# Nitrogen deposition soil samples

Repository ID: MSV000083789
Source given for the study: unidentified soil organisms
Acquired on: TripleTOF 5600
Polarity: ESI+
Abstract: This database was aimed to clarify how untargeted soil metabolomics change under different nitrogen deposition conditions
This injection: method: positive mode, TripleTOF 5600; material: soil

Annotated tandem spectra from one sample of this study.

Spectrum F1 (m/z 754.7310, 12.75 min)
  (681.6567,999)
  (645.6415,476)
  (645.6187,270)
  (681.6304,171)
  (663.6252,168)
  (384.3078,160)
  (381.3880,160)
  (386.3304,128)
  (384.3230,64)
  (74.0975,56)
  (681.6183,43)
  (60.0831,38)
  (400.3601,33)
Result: Unassigned.

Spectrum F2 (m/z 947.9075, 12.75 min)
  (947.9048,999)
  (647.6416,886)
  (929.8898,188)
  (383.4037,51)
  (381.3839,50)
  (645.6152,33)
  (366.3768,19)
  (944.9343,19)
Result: Not annotated.

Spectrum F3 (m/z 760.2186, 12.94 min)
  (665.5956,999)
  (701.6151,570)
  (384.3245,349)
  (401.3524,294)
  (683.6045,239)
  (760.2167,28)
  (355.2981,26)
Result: No confident match or formula.

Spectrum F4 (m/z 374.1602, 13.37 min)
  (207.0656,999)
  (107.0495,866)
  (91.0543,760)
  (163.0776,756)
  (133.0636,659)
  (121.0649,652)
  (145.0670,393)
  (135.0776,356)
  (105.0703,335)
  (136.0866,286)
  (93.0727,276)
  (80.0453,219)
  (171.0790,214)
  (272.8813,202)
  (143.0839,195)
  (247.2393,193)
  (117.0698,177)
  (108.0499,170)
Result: Composition C20H24NO6+; not identified further. Estimated probability 0.98.
Annotated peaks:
91.0543: C7H7+
105.0703: C8H9+
107.0495: C7H7O+
117.0698: C9H9+
121.0649: C8H9O+
133.0636: C9H9O+
171.0790: C12H11O+
207.0656: C11H11O4+ loss of C9H13NO2

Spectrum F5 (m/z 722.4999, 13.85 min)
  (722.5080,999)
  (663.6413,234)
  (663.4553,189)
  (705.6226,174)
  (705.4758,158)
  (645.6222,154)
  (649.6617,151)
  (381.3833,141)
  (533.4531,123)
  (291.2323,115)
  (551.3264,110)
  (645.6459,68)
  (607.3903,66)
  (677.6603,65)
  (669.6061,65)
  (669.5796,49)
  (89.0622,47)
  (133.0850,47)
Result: The ion is best explained as C37H73NO10P+.
Annotated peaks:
291.2323: C19H31O2+
663.4553: C35H68O9P+ loss of C2H5NO
705.4758: C37H70O10P+ loss of NH3
